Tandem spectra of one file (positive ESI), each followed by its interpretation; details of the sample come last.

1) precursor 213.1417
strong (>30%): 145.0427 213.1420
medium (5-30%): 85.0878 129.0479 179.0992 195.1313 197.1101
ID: Unknown. tR 3.6 min.

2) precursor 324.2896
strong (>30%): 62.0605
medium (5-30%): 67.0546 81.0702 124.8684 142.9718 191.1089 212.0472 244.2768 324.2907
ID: N-acylethanolamine; NAE 18:2; C20H37NO2; [M+H]+. Double-bond position and branching are not determined. tR 7.0 min.
Annotated peaks: 324.2907 = C20H38NO2+ (precursor); 81.0702 = C6H9+; 67.0546 = C5H7+; 62.0605 = C2H8NO+

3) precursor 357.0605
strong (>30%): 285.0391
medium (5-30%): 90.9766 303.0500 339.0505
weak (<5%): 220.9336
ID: The ion is C18H13O8+. (p = 1.00). tR 4.8 min.
Annotated peaks: 339.0505 = C18H11O7+ (H2O lost); 303.0500 = C15H11O7+ (C3H2O lost); 285.0391 = C15H9O6+ (C3H4O2 lost)

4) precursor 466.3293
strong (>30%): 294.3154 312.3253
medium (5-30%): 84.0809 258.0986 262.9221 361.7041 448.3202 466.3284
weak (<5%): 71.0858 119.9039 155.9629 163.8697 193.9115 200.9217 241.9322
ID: Ion C23H49NO6P+, likely [M+H]+ of C23H48NO6P; structure open. Class: Glycerophospholipids. (p = 0.93). tR 7.0 min.
Annotated peaks: 466.3284 = C23H49NO6P+ (precursor); 312.3253 = C20H42NO+ (C3H7O5P lost); 294.3154 = C20H40N+ (C3H9O6P lost); 84.0809 = C5H10N+; 71.0858 = C5H11+

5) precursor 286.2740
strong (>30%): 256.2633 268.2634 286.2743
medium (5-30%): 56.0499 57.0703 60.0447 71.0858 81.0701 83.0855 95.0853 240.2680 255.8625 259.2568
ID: The ion is C17H36NO2+. Class: Organooxygen compounds. (p = 1.00). tR 6.0 min.
Annotated peaks: 286.2743 = C17H36NO2+ (precursor); 268.2634 = C17H34NO+ (H2O lost); 256.2633 = C16H34NO+ (CH2O lost); 240.2680 = C16H34N+ (CH2O2 lost); 95.0853 = C7H11+ (C10H25NO2 lost); 83.0855 = C6H11+; 81.0701 = C6H9+; 71.0858 = C5H11+; 60.0447 = C2H6NO+; 57.0703 = C4H9+; 56.0499 = C3H6N+

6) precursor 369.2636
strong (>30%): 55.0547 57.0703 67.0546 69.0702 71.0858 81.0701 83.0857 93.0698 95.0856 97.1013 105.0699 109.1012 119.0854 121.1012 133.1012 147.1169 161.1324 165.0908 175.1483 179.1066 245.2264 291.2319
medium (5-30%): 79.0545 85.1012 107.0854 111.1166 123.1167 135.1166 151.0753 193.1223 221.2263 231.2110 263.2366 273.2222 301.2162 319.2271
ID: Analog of Rangiformic acid (CCCCCCCCCCCCCCC(C(=O)OC)C(CC(=O)O)C(=O)O); mass difference -18.0106, -H2O. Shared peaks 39, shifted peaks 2. That gives C21H37O5+. Suggests water lost: an anhydro form, or an in-source dehydration ion of the same compound. The formula is firmer than the structure. tR 7.5 min.
Annotated peaks: 319.2271 = C20H31O3+ (CH6O2 lost); 301.2162 = C20H29O2+ (CH8O3 lost); 291.2319 = C19H31O2+ (C2H6O3 lost); 273.2222 = C19H29O+ (C2H8O4 lost); 263.2366 = C18H31O+ (C3H6O4 lost); 245.2264 = C18H29+ (C3H8O5 lost); 231.2110 = C17H27+ (C4H10O5 lost); 193.1223 = C12H17O2+ (C9H20O3 lost); 179.1066 = C11H15O2+ (C10H22O3 lost); 175.1483 = C13H19+ (C8H18O5 lost); 165.0908 = C10H13O2+; 161.1324 = C12H17+; 151.0753 = C9H11O2+; 147.1169 = C11H15+; 135.1166 = C10H15+; 133.1012 = C10H13+; 123.1167 = C9H15+; 121.1012 = C9H13+; 119.0854 = C9H11+; 111.1166 = C8H15+; 109.1012 = C8H13+; 107.0854 = C8H11+; 105.0699 = C8H9+; 97.1013 = C7H13+; 95.0856 = C7H11+; 93.0698 = C7H9+; 85.1012 = C6H13+; 83.0857 = C6H11+; 81.0701 = C6H9+; 79.0545 = C6H7+; 71.0858 = C5H11+; 69.0702 = C5H9+; 67.0546 = C5H7+; 57.0703 = C4H9+; 55.0547 = C4H7+

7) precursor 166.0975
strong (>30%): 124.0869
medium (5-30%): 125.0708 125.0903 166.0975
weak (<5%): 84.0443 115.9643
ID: Ion C8H12N3O+, likely [M+H]+ of C8H11N3O; structure open. Class: Organonitrogen compounds. (p = 0.99). tR 9.3 min.
Candidates for C8H11N3O [M+H]+, with the chance of each: N-(4,6-dimethylpyrimidin-2-yl)acetamide, CC(=O)Nc1nc(C)cc(C)n1 (0.05); N-(2,5-dimethylpyrimidin-4-yl)acetamide, CC(=O)Nc1nc(C)ncc1C (in silico) (0.05); other (0.90)
Annotated peaks: 166.0975 = C8H12N3O+ (precursor); 125.0708 = C6H9N2O+ (C2H3N lost); 124.0869 = C6H10N3+ (C2H2O lost); 84.0443 = C4H6NO+ (C4H6N2 lost)

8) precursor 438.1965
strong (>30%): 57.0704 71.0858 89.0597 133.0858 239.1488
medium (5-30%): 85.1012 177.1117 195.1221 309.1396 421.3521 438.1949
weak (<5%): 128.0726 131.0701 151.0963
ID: C18H32NO11+ fits the precursor and fragments; [M+NH4]+ of C18H28O11. Structure not assigned. tR 7.3 min.
Annotated peaks: 438.1949 = C18H32NO11+ (precursor); 239.1488 = C10H23O6+ (C8H9NO5 lost); 195.1221 = C8H19O5+; 177.1117 = C8H17O4+; 151.0963 = C6H15O4+; 133.0858 = C6H13O3+; 131.0701 = C6H11O3+; 89.0597 = C4H9O2+; 85.1012 = C6H13+; 71.0858 = C5H11+; 57.0704 = C4H9+

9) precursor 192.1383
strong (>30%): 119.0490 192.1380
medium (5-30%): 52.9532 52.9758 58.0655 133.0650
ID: The ion is C12H18NO+. (p = 1.00). tR 4.5 min.
Annotated peaks: 192.1380 = C12H18NO+ (precursor); 133.0650 = C9H9O+ (C3H9N lost); 119.0490 = C8H7O+ (C4H11N lost); 58.0655 = C3H8N+ (C9H10O lost)

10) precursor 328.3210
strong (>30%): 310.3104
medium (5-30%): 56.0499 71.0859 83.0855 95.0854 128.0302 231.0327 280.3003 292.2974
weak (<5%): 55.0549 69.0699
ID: Ion C20H42NO2+, likely [M+H]+ of C20H41NO2; structure open. Class: Organooxygen compounds. (p = 0.94). tR 6.7 min.
Annotated peaks: 310.3104 = C20H40NO+ (H2O lost); 280.3003 = C19H38N+ (CH4O2 lost); 95.0854 = C7H11+; 83.0855 = C6H11+; 71.0859 = C5H11+; 69.0699 = C5H9+; 56.0499 = C3H6N+; 55.0549 = C4H7+

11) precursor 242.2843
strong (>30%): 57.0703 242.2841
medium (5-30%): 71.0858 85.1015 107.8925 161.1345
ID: The ion is C16H36N+. Class: Organonitrogen compounds. (p = 1.00). tR 6.6 min.
Annotated peaks: 242.2841 = C16H36N+ (precursor); 85.1015 = C6H13+ (C10H23N lost); 71.0858 = C5H11+ (C11H25N lost); 57.0703 = C4H9+ (C12H27N lost)

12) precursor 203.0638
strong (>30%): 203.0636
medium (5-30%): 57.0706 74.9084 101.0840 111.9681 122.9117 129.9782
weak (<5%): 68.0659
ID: Unassigned. tR 5.9 min.

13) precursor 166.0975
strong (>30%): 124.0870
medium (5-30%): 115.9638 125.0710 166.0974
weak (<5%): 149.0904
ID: Ion C8H12N3O+, likely [M+H]+ of C8H11N3O; structure open. (p = 0.98). tR 8.7 min.
Candidates for C8H11N3O [M+H]+, with the chance of each: N-(4,6-dimethylpyrimidin-2-yl)acetamide, CC(=O)Nc1nc(C)cc(C)n1 (0.05); N-(2,5-dimethylpyrimidin-4-yl)acetamide, CC(=O)Nc1nc(C)ncc1C (in silico) (0.05); other (0.90)
Annotated peaks: 166.0974 = C8H12N3O+ (precursor); 125.0710 = C6H9N2O+ (C2H3N lost); 124.0870 = C6H10N3+ (C2H2O lost)

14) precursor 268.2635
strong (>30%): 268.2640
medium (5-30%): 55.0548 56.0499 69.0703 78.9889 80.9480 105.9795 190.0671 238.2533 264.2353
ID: The ion is C17H34NO+. (p = 0.92). tR 5.7 min.
Annotated peaks: 268.2640 = C17H34NO+ (precursor); 238.2533 = C16H32N+ (CH2O lost); 69.0703 = C5H9+ (C12H25NO lost); 56.0499 = C3H6N+; 55.0548 = C4H7+

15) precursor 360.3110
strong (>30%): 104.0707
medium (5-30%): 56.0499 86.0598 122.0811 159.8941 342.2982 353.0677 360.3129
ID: Ion C20H42NO4+, likely [M+H]+ of C20H41NO4; structure open. Class: Fatty Acyls. (p = 0.99). tR 6.4 min.
Candidates for C20H41NO4 [M+H]+, with the chance of each: [2-amino-3-hydroxy-2-(hydroxymethyl)propyl] hexadecanoate, CCCCCCCCCCCCCCCC(=O)OCC(N)(CO)CO (0.45); [bis(2-hydroxyethyl)amino] hexadecanoate, CCCCCCCCCCCCCCCC(=O)ON(CCO)CCO (0.07); other (0.48)
Annotated peaks: 360.3129 = C20H42NO4+ (precursor); 122.0811 = C4H12NO3+; 104.0707 = C4H10NO2+; 86.0598 = C4H8NO+; 56.0499 = C3H6N+

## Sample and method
Instrument: Q Exactive
Run details: method: C18 reversed-phase, positive mode, Q Exactive DDA; run type: pooled QC
Project: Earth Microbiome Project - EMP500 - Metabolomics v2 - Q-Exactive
